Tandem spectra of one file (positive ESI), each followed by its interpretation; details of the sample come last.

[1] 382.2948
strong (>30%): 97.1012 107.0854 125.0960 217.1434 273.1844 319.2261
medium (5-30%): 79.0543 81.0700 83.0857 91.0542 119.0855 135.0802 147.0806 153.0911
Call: Ion formula probably C22H40NO4+. Confidence 0.74. Elutes at 715 s.
Assigned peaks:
  m/z 79.0543 C6H7+
  m/z 81.0700 C6H9+
  m/z 83.0857 C6H11+
  m/z 91.0542 C7H7+
  m/z 97.1012 C7H13+
  m/z 107.0854 C8H11+
  m/z 119.0855 C9H11+
  m/z 125.0960 C8H13O+
  m/z 135.0802 C9H11O+
  m/z 147.0806 C10H11O+
  m/z 153.0911 C9H13O2+
  m/z 217.1434 C11H21O4+
  m/z 319.2261 C20H31O3+ loss of C2H9NO

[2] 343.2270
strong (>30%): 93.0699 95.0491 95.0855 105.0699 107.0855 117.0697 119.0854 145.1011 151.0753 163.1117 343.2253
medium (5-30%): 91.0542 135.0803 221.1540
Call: The ion is C22H31O3+. Confidence 1.00. Elutes at 713 s.
Assigned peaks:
  m/z 91.0542 C7H7+
  m/z 93.0699 C7H9+
  m/z 95.0491 C6H7O+
  m/z 95.0855 C7H11+
  m/z 105.0699 C8H9+
  m/z 107.0855 C8H11+
  m/z 117.0697 C9H9+
  m/z 119.0854 C9H11+
  m/z 135.0803 C9H11O+
  m/z 145.1011 C11H13+
  m/z 151.0753 C9H11O2+
  m/z 163.1117 C11H15O+
  m/z 221.1540 C14H21O2+
  m/z 343.2253 C22H31O3+ precursor

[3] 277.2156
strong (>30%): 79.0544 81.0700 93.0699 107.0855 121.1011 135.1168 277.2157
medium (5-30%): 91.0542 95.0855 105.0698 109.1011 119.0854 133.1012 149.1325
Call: The ion is C18H29O2+. Confidence 1.00. Elutes at 716 s.
Assigned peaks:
  m/z 79.0544 C6H7+
  m/z 81.0700 C6H9+
  m/z 91.0542 C7H7+
  m/z 93.0699 C7H9+
  m/z 95.0855 C7H11+
  m/z 105.0698 C8H9+
  m/z 107.0855 C8H11+
  m/z 109.1011 C8H13+
  m/z 119.0854 C9H11+
  m/z 121.1011 C9H13+
  m/z 133.1012 C10H13+
  m/z 135.1168 C10H15+
  m/z 149.1325 C11H17+
  m/z 277.2157 C18H29O2+ precursor

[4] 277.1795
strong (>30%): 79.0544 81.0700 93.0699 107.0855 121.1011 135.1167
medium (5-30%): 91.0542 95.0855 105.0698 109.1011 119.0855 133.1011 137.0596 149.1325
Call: The ion is C17H25O3+. Confidence 1.00. Elutes at 713 s.
Assigned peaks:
  m/z 79.0544 C6H7+
  m/z 81.0700 C6H9+
  m/z 91.0542 C7H7+
  m/z 93.0699 C7H9+
  m/z 95.0855 C7H11+
  m/z 105.0698 C8H9+
  m/z 107.0855 C8H11+
  m/z 109.1011 C8H13+
  m/z 119.0855 C9H11+
  m/z 121.1011 C9H13+
  m/z 133.1011 C10H13+
  m/z 135.1167 C10H15+
  m/z 137.0596 C8H9O2+
  m/z 149.1325 C11H17+

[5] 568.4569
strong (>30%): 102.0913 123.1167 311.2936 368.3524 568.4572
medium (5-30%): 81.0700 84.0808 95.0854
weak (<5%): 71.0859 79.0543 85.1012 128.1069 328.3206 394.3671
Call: The ion is C33H62NO6+. Confidence 0.99. Elutes at 718 s.
Assigned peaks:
  m/z 81.0700 C6H9+
  m/z 84.0808 C5H10N+
  m/z 95.0854 C7H11+
  m/z 102.0913 C5H12NO+
  m/z 123.1167 C9H15+
  m/z 311.2936 C20H39O2+
  m/z 368.3524 C23H46NO2+
  m/z 394.3671 C25H48NO2+
  m/z 568.4572 C33H62NO6+ precursor

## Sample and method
Sample origin: Solanum lycopersicum
Acquired on: Q Exactive
Method: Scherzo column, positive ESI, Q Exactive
Extract: methanol-water (1:1)
Material: Seedling
Time: 48h
Dataset: Tomato Endophyte Positive Mode
Repository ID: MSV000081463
